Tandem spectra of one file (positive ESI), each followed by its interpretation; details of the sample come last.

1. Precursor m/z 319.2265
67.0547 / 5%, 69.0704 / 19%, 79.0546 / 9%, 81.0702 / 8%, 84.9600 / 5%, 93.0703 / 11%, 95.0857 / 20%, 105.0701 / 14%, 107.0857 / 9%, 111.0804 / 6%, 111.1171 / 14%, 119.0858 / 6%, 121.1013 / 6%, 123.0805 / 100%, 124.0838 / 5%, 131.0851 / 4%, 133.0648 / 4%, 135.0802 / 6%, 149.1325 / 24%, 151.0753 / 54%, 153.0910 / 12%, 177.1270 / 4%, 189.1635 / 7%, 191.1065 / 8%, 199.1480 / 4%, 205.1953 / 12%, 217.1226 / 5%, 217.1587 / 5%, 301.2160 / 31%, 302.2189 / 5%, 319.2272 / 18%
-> Ion formula C20H31O3+; adduct and structure open. Observed at 22.0 min.
Peak formulas, by exact mass: m/z 67.0547 C5H7+; m/z 69.0704 C5H9+; m/z 79.0546 C6H7+; m/z 81.0702 C6H9+; m/z 93.0703 C7H9+; m/z 95.0857 C7H11+; m/z 105.0701 C8H9+; m/z 107.0857 C8H11+; m/z 111.0804 C7H11O+; m/z 111.1171 C8H15+; m/z 119.0858 C9H11+; m/z 121.1013 C9H13+; m/z 123.0805 C8H11O+; m/z 131.0851 C10H11+; m/z 133.0648 C9H9O+; m/z 135.0802 C9H11O+; m/z 149.1325 C11H17+; m/z 151.0753 C9H11O2+; m/z 153.0910 C9H13O2+; m/z 177.1270 C12H17O+; m/z 189.1635 C14H21+; m/z 191.1065 C12H15O2+; m/z 199.1480 C15H19+; m/z 205.1953 C15H25+; m/z 217.1226 C14H17O2+; m/z 217.1587 C15H21O+; m/z 301.2160 C20H29O2+ loss of H2O; m/z 319.2272 C20H31O3+ (precursor)

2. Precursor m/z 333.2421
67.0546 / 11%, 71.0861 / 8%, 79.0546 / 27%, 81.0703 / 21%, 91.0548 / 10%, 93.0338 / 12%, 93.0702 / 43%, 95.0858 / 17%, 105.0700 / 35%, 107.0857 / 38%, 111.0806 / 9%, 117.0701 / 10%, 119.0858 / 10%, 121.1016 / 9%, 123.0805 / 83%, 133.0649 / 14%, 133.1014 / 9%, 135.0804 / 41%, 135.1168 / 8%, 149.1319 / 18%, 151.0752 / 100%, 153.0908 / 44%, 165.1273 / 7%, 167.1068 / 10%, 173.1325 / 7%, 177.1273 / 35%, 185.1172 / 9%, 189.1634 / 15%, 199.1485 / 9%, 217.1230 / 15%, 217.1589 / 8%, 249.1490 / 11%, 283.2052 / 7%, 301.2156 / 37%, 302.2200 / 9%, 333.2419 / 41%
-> Ion formula C21H33O3+; adduct and structure open. Observed at 22.1 min.
Peak formulas, by exact mass: m/z 67.0546 C5H7+; m/z 71.0861 C5H11+; m/z 79.0546 C6H7+; m/z 81.0703 C6H9+; m/z 91.0548 C7H7+; m/z 93.0338 C6H5O+; m/z 93.0702 C7H9+; m/z 95.0858 C7H11+; m/z 105.0700 C8H9+; m/z 107.0857 C8H11+; m/z 111.0806 C7H11O+; m/z 117.0701 C9H9+; m/z 119.0858 C9H11+; m/z 121.1016 C9H13+; m/z 123.0805 C8H11O+; m/z 133.0649 C9H9O+; m/z 133.1014 C10H13+; m/z 135.0804 C9H11O+; m/z 135.1168 C10H15+; m/z 149.1319 C11H17+; m/z 151.0752 C9H11O2+; m/z 153.0908 C9H13O2+; m/z 165.1273 C11H17O+; m/z 167.1068 C10H15O2+; m/z 173.1325 C13H17+; m/z 177.1273 C12H17O+; m/z 185.1172 C10H17O3+; m/z 189.1634 C14H21+; m/z 199.1485 C15H19+; m/z 217.1230 C14H17O2+; m/z 217.1589 C15H21O+; m/z 249.1490 C15H21O3+ loss of C6H12; m/z 283.2052 C20H27O+ loss of CH6O2; m/z 333.2419 C21H33O3+ (precursor)

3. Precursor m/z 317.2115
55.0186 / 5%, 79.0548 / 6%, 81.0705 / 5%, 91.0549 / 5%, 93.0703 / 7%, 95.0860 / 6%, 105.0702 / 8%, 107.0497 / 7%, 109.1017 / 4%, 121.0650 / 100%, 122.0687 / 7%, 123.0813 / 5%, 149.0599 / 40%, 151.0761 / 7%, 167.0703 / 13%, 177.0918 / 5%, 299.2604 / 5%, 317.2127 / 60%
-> Ion formula C20H29O3+; adduct and structure open. Observed at 22.1 min.
Peak formulas, by exact mass: m/z 55.0186 C3H3O+; m/z 79.0548 C6H7+; m/z 81.0705 C6H9+; m/z 91.0549 C7H7+; m/z 93.0703 C7H9+; m/z 95.0860 C7H11+; m/z 105.0702 C8H9+; m/z 107.0497 C7H7O+; m/z 109.1017 C8H13+; m/z 121.0650 C8H9O+; m/z 123.0813 C8H11O+; m/z 149.0599 C9H9O2+; m/z 151.0761 C9H11O2+; m/z 167.0703 C9H11O3+; m/z 177.0918 C11H13O2+; m/z 317.2127 C20H29O3+ (precursor)

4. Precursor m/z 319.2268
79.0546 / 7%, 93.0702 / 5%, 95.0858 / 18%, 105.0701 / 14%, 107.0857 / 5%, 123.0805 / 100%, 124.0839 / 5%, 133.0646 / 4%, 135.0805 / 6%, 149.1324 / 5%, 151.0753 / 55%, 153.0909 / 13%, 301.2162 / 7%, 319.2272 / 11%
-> Ion formula C20H31O3+; adduct and structure open. Observed at 22.1 min.
Peak formulas, by exact mass: m/z 79.0546 C6H7+; m/z 93.0702 C7H9+; m/z 95.0858 C7H11+; m/z 105.0701 C8H9+; m/z 107.0857 C8H11+; m/z 123.0805 C8H11O+; m/z 133.0646 C9H9O+; m/z 135.0805 C9H11O+; m/z 149.1324 C11H17+; m/z 151.0753 C9H11O2+; m/z 153.0909 C9H13O2+; m/z 301.2162 C20H29O2+ loss of H2O; m/z 319.2272 C20H31O3+ (precursor)

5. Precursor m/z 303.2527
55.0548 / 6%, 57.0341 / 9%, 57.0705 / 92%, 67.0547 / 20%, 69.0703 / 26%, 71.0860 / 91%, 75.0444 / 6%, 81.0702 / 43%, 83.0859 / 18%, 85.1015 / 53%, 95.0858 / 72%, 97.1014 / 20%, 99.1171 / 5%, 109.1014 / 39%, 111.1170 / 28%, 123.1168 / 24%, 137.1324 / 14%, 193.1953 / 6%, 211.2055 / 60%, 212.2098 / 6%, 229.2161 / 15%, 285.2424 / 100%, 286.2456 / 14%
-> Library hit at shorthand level: MG 14:0 | C17H34O4 | [M+H]+. Belongs to monoacylglycerol. Observed at 22.1 min.
Peak formulas, by exact mass: m/z 55.0548 C4H7+; m/z 57.0341 C3H5O+; m/z 57.0705 C4H9+; m/z 67.0547 C5H7+; m/z 69.0703 C5H9+; m/z 71.0860 C5H11+; m/z 75.0444 C3H7O2+; m/z 81.0702 C6H9+; m/z 83.0859 C6H11+; m/z 85.1015 C6H13+; m/z 95.0858 C7H11+; m/z 97.1014 C7H13+; m/z 99.1171 C7H15+; m/z 109.1014 C8H13+; m/z 111.1170 C8H15+; m/z 123.1168 C9H15+; m/z 137.1324 C10H17+; m/z 193.1953 C14H25+; m/z 211.2055 C14H27O+ loss of C3H8O3; m/z 229.2161 C14H29O2+ loss of C3H6O2; m/z 285.2424 C17H33O3+ loss of H2O

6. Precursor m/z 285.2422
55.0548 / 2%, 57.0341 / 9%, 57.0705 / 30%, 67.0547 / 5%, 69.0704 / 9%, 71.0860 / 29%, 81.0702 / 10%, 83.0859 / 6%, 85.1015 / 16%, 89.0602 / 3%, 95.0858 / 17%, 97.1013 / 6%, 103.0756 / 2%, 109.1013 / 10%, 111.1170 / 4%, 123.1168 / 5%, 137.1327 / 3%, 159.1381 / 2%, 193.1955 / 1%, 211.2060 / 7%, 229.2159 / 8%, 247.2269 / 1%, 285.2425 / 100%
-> Ion formula C17H33O3+; adduct and structure open. Likely class: Glycerolipids. Observed at 22.1 min.
Peak formulas, by exact mass: m/z 55.0548 C4H7+; m/z 57.0341 C3H5O+; m/z 57.0705 C4H9+; m/z 67.0547 C5H7+; m/z 69.0704 C5H9+; m/z 71.0860 C5H11+; m/z 81.0702 C6H9+; m/z 83.0859 C6H11+; m/z 85.1015 C6H13+; m/z 95.0858 C7H11+; m/z 97.1013 C7H13+; m/z 103.0756 C5H11O2+; m/z 109.1013 C8H13+; m/z 111.1170 C8H15+; m/z 123.1168 C9H15+; m/z 137.1327 C10H17+; m/z 159.1381 C9H19O2+; m/z 193.1955 C14H25+ loss of C3H8O3; m/z 211.2060 C14H27O+ loss of C3H6O2; m/z 229.2159 C14H29O2+ loss of C3H4O; m/z 247.2269 C14H31O3+ loss of C3H2; m/z 285.2425 C17H33O3+ (precursor)

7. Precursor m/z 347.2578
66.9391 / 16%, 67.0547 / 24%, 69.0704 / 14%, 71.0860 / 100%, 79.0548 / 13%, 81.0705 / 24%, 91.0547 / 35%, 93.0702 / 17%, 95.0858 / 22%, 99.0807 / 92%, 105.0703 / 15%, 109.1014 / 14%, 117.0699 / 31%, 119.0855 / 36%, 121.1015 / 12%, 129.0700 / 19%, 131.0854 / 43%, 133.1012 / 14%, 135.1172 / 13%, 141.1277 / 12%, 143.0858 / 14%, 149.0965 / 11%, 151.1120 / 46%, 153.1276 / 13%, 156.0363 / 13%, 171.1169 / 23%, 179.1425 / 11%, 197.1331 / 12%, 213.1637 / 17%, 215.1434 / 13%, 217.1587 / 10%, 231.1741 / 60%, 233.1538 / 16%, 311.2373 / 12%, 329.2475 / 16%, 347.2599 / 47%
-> Ion formula C22H35O3+; adduct and structure open. Observed at 22.2 min.
Peak formulas, by exact mass: m/z 67.0547 C5H7+; m/z 69.0704 C5H9+; m/z 71.0860 C5H11+; m/z 79.0548 C6H7+; m/z 81.0705 C6H9+; m/z 91.0547 C7H7+; m/z 93.0702 C7H9+; m/z 95.0858 C7H11+; m/z 99.0807 C6H11O+; m/z 105.0703 C8H9+; m/z 109.1014 C8H13+; m/z 117.0699 C9H9+; m/z 119.0855 C9H11+; m/z 121.1015 C9H13+; m/z 129.0700 C10H9+; m/z 131.0854 C10H11+; m/z 133.1012 C10H13+; m/z 135.1172 C10H15+; m/z 141.1277 C9H17O+; m/z 143.0858 C11H11+; m/z 149.0965 C10H13O+; m/z 151.1120 C10H15O+; m/z 153.1276 C10H17O+; m/z 171.1169 C13H15+; m/z 179.1425 C12H19O+; m/z 213.1637 C16H21+; m/z 215.1434 C15H19O+; m/z 217.1587 C15H21O+; m/z 231.1741 C16H23O+; m/z 233.1538 C15H21O2+; m/z 311.2373 C22H31O+ loss of 2 H2O; m/z 329.2475 C22H33O2+ loss of H2O; m/z 347.2599 C22H35O3+ (precursor)

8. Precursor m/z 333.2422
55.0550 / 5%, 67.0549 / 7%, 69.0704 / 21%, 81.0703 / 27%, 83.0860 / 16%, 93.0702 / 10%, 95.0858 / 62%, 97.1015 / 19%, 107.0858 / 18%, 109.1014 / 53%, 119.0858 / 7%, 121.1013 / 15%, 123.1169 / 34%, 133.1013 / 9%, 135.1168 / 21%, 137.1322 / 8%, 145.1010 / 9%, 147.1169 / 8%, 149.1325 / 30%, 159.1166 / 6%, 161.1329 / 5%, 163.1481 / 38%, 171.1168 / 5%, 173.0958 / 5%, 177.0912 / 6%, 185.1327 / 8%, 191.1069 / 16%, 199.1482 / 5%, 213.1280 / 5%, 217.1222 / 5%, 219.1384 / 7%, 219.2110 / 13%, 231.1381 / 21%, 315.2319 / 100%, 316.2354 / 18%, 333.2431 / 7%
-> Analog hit: FA 20:3 | [M+H-H2O]+ | delta +43.9898 | +CO2. (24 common, 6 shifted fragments) Ion formula C21H33O3+. The formula is firmer than the structure. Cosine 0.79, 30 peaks. Observed at 22.2 min.
Peak formulas, by exact mass: m/z 55.0550 C4H7+; m/z 67.0549 C5H7+; m/z 69.0704 C5H9+; m/z 81.0703 C6H9+; m/z 83.0860 C6H11+; m/z 93.0702 C7H9+; m/z 95.0858 C7H11+; m/z 97.1015 C7H13+; m/z 107.0858 C8H11+; m/z 109.1014 C8H13+; m/z 119.0858 C9H11+; m/z 121.1013 C9H13+; m/z 123.1169 C9H15+; m/z 133.1013 C10H13+; m/z 135.1168 C10H15+; m/z 137.1322 C10H17+; m/z 145.1010 C11H13+; m/z 147.1169 C11H15+; m/z 149.1325 C11H17+; m/z 159.1166 C12H15+; m/z 161.1329 C12H17+; m/z 163.1481 C12H19+; m/z 177.0912 C11H13O2+; m/z 191.1069 C12H15O2+; m/z 217.1222 C14H17O2+; m/z 219.1384 C14H19O2+; m/z 231.1381 C15H19O2+; m/z 315.2319 C21H31O2+ loss of H2O; m/z 333.2431 C21H33O3+ (precursor)

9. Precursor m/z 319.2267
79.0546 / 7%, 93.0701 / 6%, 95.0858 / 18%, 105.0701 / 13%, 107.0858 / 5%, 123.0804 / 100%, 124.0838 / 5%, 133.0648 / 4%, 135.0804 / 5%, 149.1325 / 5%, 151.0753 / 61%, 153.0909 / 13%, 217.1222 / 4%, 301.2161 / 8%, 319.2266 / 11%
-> Ion formula C20H31O3+; adduct and structure open. Observed at 22.3 min.
Peak formulas, by exact mass: m/z 79.0546 C6H7+; m/z 93.0701 C7H9+; m/z 95.0858 C7H11+; m/z 105.0701 C8H9+; m/z 107.0858 C8H11+; m/z 123.0804 C8H11O+; m/z 133.0648 C9H9O+; m/z 135.0804 C9H11O+; m/z 149.1325 C11H17+; m/z 151.0753 C9H11O2+; m/z 153.0909 C9H13O2+; m/z 217.1222 C14H17O2+; m/z 301.2161 C20H29O2+ loss of H2O; m/z 319.2266 C20H31O3+ (precursor)

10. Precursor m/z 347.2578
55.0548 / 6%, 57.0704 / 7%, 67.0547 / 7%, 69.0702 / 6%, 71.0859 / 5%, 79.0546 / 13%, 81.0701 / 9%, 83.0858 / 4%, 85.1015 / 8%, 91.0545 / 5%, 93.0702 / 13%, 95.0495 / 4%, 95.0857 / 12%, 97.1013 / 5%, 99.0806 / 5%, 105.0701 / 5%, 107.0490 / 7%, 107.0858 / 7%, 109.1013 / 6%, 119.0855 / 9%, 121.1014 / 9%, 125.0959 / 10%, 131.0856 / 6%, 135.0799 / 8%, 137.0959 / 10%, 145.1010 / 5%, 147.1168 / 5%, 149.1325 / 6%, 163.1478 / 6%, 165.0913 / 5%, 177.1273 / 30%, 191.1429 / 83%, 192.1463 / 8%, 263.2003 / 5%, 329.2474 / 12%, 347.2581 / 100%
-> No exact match. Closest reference: FA 18:4 ([M+H]+ 277.2162), shifted by +70.0419 (+C4H6O). 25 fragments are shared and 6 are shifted. That gives C22H34O3 ([M+H]+). The scaffold is a hypothesis. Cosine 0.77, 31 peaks. Observed at 22.3 min.
Peak formulas, by exact mass: m/z 55.0548 C4H7+; m/z 57.0704 C4H9+; m/z 67.0547 C5H7+; m/z 69.0702 C5H9+; m/z 71.0859 C5H11+; m/z 79.0546 C6H7+; m/z 81.0701 C6H9+; m/z 83.0858 C6H11+; m/z 91.0545 C7H7+; m/z 93.0702 C7H9+; m/z 95.0495 C6H7O+; m/z 95.0857 C7H11+; m/z 97.1013 C7H13+; m/z 99.0806 C6H11O+; m/z 105.0701 C8H9+; m/z 107.0858 C8H11+; m/z 109.1013 C8H13+; m/z 119.0855 C9H11+; m/z 121.1014 C9H13+; m/z 125.0959 C8H13O+; m/z 131.0856 C10H11+; m/z 137.0959 C9H13O+; m/z 145.1010 C11H13+; m/z 147.1168 C11H15+; m/z 149.1325 C11H17+; m/z 163.1478 C12H19+; m/z 165.0913 C10H13O2+; m/z 177.1273 C12H17O+; m/z 191.1429 C13H19O+; m/z 329.2474 C22H33O2+ loss of H2O; m/z 347.2581 C22H35O3+ (precursor)

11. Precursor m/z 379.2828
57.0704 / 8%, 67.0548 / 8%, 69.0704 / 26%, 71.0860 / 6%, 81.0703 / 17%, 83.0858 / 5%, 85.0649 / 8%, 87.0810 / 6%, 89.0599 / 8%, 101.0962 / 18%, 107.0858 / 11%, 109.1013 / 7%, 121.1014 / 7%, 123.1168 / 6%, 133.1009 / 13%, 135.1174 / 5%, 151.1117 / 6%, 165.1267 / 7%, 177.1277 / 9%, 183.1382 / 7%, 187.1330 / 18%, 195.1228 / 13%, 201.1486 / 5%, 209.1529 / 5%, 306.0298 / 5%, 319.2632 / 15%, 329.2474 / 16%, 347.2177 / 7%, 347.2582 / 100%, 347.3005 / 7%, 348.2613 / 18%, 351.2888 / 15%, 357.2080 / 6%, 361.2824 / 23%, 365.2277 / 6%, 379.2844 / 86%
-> Ion formula C23H39O4+; adduct and structure open. Observed at 22.3 min.
Peak formulas, by exact mass: m/z 57.0704 C4H9+; m/z 67.0548 C5H7+; m/z 69.0704 C5H9+; m/z 71.0860 C5H11+; m/z 81.0703 C6H9+; m/z 83.0858 C6H11+; m/z 85.0649 C5H9O+; m/z 87.0810 C5H11O+; m/z 101.0962 C6H13O+; m/z 107.0858 C8H11+; m/z 109.1013 C8H13+; m/z 121.1014 C9H13+; m/z 123.1168 C9H15+; m/z 133.1009 C10H13+; m/z 135.1174 C10H15+; m/z 151.1117 C10H15O+; m/z 177.1277 C12H17O+; m/z 183.1382 C11H19O2+; m/z 187.1330 C10H19O3+; m/z 201.1486 C11H21O3+; m/z 319.2632 C21H35O2+ loss of C2H4O2; m/z 329.2474 C22H33O2+ loss of CH6O2; m/z 347.2582 C22H35O3+ loss of CH4O; m/z 351.2888 C22H39O3+ loss of CO; m/z 379.2844 C23H39O4+ (precursor)

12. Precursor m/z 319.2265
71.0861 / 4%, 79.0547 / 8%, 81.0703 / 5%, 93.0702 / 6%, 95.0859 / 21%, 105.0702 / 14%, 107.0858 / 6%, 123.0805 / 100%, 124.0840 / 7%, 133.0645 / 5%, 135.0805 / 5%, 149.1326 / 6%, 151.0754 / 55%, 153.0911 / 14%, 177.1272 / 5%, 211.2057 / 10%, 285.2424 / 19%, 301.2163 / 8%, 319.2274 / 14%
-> Ion formula C20H31O3+; adduct and structure open. Observed at 22.4 min.
Peak formulas, by exact mass: m/z 71.0861 C5H11+; m/z 79.0547 C6H7+; m/z 81.0703 C6H9+; m/z 93.0702 C7H9+; m/z 95.0859 C7H11+; m/z 105.0702 C8H9+; m/z 107.0858 C8H11+; m/z 123.0805 C8H11O+; m/z 133.0645 C9H9O+; m/z 135.0805 C9H11O+; m/z 149.1326 C11H17+; m/z 151.0754 C9H11O2+; m/z 153.0911 C9H13O2+; m/z 177.1272 C12H17O+; m/z 211.2057 C14H27O+; m/z 301.2163 C20H29O2+ loss of H2O; m/z 319.2274 C20H31O3+ (precursor)

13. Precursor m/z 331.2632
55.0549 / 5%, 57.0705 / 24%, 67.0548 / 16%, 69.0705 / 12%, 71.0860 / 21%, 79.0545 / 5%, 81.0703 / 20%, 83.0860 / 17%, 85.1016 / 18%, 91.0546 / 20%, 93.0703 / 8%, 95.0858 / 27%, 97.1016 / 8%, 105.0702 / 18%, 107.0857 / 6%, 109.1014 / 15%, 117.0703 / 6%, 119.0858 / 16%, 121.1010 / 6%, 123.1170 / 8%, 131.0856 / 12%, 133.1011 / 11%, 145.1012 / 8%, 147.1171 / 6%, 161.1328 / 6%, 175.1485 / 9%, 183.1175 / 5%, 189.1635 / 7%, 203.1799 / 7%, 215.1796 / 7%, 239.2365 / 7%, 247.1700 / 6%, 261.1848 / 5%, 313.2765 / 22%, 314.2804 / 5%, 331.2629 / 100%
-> Ion formula C22H35O2+; adduct and structure open. Observed at 22.4 min.
Peak formulas, by exact mass: m/z 55.0549 C4H7+; m/z 57.0705 C4H9+; m/z 67.0548 C5H7+; m/z 69.0705 C5H9+; m/z 71.0860 C5H11+; m/z 79.0545 C6H7+; m/z 81.0703 C6H9+; m/z 83.0860 C6H11+; m/z 85.1016 C6H13+; m/z 91.0546 C7H7+; m/z 93.0703 C7H9+; m/z 95.0858 C7H11+; m/z 97.1016 C7H13+; m/z 105.0702 C8H9+; m/z 107.0857 C8H11+; m/z 109.1014 C8H13+; m/z 117.0703 C9H9+; m/z 119.0858 C9H11+; m/z 121.1010 C9H13+; m/z 123.1170 C9H15+; m/z 131.0856 C10H11+; m/z 133.1011 C10H13+; m/z 145.1012 C11H13+; m/z 147.1171 C11H15+; m/z 161.1328 C12H17+; m/z 175.1485 C13H19+; m/z 189.1635 C14H21+; m/z 203.1799 C15H23+; m/z 215.1796 C16H23+; m/z 239.2365 C16H31O+ loss of C6H4O; m/z 247.1700 C16H23O2+ loss of C6H12; m/z 261.1848 C17H25O2+ loss of C5H10; m/z 331.2629 C22H35O2+ (precursor)

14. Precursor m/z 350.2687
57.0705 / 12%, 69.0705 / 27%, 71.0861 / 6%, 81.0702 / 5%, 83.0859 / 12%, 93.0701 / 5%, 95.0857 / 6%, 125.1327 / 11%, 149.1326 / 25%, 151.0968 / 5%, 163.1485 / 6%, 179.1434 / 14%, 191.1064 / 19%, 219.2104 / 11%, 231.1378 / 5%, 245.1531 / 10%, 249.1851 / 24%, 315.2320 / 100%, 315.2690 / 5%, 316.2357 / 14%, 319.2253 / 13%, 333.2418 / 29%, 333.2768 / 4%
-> Likely formula C21H32O3 ([M+NH4]+, ion C21H36NO3+). Observed at 22.5 min.
Possible structures for C21H32O3 [M+NH4]+ (probability): 19% Demethylincisterol A3, CC(C)C(C)C=CC(C)C1CCC2C3=CC(=O)OC3(O)CCC21C; 15% Camphosterol A, CC(C=CC(C)C1CCC2C3=CC(=O)OC3CCC21C)C(C)CO; 7% Fusariumin C, CCC(C)C(C)C=CC(C)C1CCC2=C(C(=O)O)C(=O)CCC21C; 59% none of these
Peak formulas, by exact mass: m/z 57.0705 C4H9+; m/z 69.0705 C5H9+; m/z 71.0861 C5H11+; m/z 81.0702 C6H9+; m/z 83.0859 C6H11+; m/z 93.0701 C7H9+; m/z 95.0857 C7H11+; m/z 125.1327 C9H17+; m/z 149.1326 C11H17+; m/z 163.1485 C12H19+; m/z 179.1434 C12H19O+; m/z 191.1064 C12H15O2+; m/z 219.2104 C16H27+; m/z 249.1851 C16H25O2+; m/z 315.2320 C21H31O2+ loss of H2O + NH3

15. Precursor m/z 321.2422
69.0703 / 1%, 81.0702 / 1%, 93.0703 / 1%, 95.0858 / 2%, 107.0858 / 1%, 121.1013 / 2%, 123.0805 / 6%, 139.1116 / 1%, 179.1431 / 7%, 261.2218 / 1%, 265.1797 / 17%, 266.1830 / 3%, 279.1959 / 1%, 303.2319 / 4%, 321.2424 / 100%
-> Ion formula C20H33O3+; adduct and structure open. Observed at 22.5 min.
Peak formulas, by exact mass: m/z 69.0703 C5H9+; m/z 81.0702 C6H9+; m/z 93.0703 C7H9+; m/z 95.0858 C7H11+; m/z 107.0858 C8H11+; m/z 121.1013 C9H13+; m/z 123.0805 C8H11O+; m/z 139.1116 C9H15O+; m/z 179.1431 C12H19O+; m/z 261.2218 C18H29O+ loss of C2H4O2; m/z 265.1797 C16H25O3+ loss of C4H8; m/z 279.1959 C17H27O3+ loss of C3H6; m/z 303.2319 C20H31O2+ loss of H2O; m/z 321.2424 C20H33O3+ (precursor)

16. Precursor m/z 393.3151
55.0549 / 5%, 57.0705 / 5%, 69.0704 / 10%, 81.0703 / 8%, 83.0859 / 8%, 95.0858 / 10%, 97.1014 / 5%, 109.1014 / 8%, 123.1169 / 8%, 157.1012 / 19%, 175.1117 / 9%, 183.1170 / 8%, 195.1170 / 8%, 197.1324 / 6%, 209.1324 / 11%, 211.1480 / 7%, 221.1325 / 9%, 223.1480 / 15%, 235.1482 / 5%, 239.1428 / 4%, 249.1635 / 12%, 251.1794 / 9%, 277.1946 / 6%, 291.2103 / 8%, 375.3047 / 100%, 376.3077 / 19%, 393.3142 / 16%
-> Ion formula probably C28H41O+. Observed at 22.5 min.
Peak formulas, by exact mass: m/z 55.0549 C4H7+; m/z 57.0705 C4H9+; m/z 69.0704 C5H9+; m/z 81.0703 C6H9+; m/z 83.0859 C6H11+; m/z 95.0858 C7H11+; m/z 97.1014 C7H13+; m/z 109.1014 C8H13+; m/z 123.1169 C9H15+; m/z 157.1012 C12H13+; m/z 175.1117 C12H15O+; m/z 183.1170 C14H15+; m/z 195.1170 C15H15+; m/z 197.1324 C15H17+; m/z 209.1324 C16H17+; m/z 211.1480 C16H19+; m/z 221.1325 C17H17+; m/z 223.1480 C17H19+; m/z 235.1482 C18H19+; m/z 239.1428 C17H19O+; m/z 249.1635 C19H21+; m/z 251.1794 C19H23+; m/z 277.1946 C21H25+; m/z 291.2103 C22H27+; m/z 375.3047 C28H39+ loss of H2O; m/z 393.3142 C28H41O+ (precursor)

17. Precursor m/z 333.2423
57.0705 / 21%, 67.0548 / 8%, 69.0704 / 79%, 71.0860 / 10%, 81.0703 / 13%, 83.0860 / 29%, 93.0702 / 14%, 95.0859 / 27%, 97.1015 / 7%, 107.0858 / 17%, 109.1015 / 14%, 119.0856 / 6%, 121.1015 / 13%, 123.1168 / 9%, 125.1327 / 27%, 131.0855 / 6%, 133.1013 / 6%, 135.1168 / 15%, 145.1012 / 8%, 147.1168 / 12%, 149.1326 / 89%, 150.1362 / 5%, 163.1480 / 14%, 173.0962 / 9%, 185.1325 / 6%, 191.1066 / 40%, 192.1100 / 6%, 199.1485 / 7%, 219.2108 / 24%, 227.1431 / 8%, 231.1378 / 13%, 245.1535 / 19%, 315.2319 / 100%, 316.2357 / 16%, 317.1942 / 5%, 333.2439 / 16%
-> Ion formula C21H33O3+; adduct and structure open. Likely class: Prenol lipids. Co-elutes with scan 14, which gives this ion as a fragment: possibly formed in the source. Observed at 22.5 min.
Peak formulas, by exact mass: m/z 57.0705 C4H9+; m/z 67.0548 C5H7+; m/z 69.0704 C5H9+; m/z 71.0860 C5H11+; m/z 81.0703 C6H9+; m/z 83.0860 C6H11+; m/z 93.0702 C7H9+; m/z 95.0859 C7H11+; m/z 97.1015 C7H13+; m/z 107.0858 C8H11+; m/z 109.1015 C8H13+; m/z 119.0856 C9H11+; m/z 121.1015 C9H13+; m/z 123.1168 C9H15+; m/z 125.1327 C9H17+; m/z 131.0855 C10H11+; m/z 133.1013 C10H13+; m/z 135.1168 C10H15+; m/z 145.1012 C11H13+; m/z 147.1168 C11H15+; m/z 149.1326 C11H17+; m/z 163.1480 C12H19+; m/z 173.0962 C12H13O+; m/z 185.1325 C14H17+; m/z 191.1066 C12H15O2+; m/z 199.1485 C15H19+; m/z 219.2108 C16H27+; m/z 231.1378 C15H19O2+; m/z 245.1535 C16H21O2+ loss of C5H12O; m/z 315.2319 C21H31O2+ loss of H2O; m/z 333.2439 C21H33O3+ (precursor)

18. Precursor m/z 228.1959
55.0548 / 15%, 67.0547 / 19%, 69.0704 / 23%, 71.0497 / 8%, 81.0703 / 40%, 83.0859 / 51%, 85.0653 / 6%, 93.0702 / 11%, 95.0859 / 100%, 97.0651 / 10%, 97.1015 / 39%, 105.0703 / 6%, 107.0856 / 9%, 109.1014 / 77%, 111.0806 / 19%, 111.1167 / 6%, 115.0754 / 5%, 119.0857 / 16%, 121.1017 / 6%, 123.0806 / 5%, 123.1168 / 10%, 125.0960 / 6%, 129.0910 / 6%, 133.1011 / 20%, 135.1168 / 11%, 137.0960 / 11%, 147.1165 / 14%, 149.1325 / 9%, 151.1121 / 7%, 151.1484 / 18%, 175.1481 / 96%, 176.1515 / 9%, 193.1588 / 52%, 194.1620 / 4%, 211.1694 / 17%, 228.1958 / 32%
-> Ion formula C13H26NO2+; adduct and structure open. Likely class: Fatty Acyls. Observed at 22.5 min.
Peak formulas, by exact mass: m/z 55.0548 C4H7+; m/z 67.0547 C5H7+; m/z 69.0704 C5H9+; m/z 71.0497 C4H7O+; m/z 81.0703 C6H9+; m/z 83.0859 C6H11+; m/z 85.0653 C5H9O+; m/z 93.0702 C7H9+; m/z 95.0859 C7H11+; m/z 97.0651 C6H9O+; m/z 97.1015 C7H13+; m/z 105.0703 C8H9+; m/z 107.0856 C8H11+; m/z 109.1014 C8H13+; m/z 111.0806 C7H11O+; m/z 111.1167 C8H15+; m/z 115.0754 C6H11O2+; m/z 119.0857 C9H11+; m/z 121.1017 C9H13+; m/z 123.0806 C8H11O+; m/z 123.1168 C9H15+; m/z 125.0960 C8H13O+; m/z 129.0910 C7H13O2+ loss of C6H13N; m/z 133.1011 C10H13+ loss of C3H13NO2; m/z 135.1168 C10H15+ loss of C3H11NO2; m/z 147.1165 C11H15+ loss of C2H11NO2; m/z 149.1325 C11H17+ loss of C2H9NO2; m/z 151.1121 C10H15O+ loss of C3H11NO; m/z 151.1484 C11H19+ loss of C2H7NO2; m/z 175.1481 C13H19+ loss of 2 H2O + NH3; m/z 193.1588 C13H21O+ loss of H2O + NH3; m/z 211.1694 C13H23O2+ loss of NH3; m/z 228.1958 C13H26NO2+ (precursor)

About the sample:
Species: Pavona decussata
Instrument: ThermoTM Q-ExactiveTM mass spectrometer
Preparation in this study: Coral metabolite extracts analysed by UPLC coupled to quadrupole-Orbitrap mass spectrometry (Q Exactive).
Material: coral
Study: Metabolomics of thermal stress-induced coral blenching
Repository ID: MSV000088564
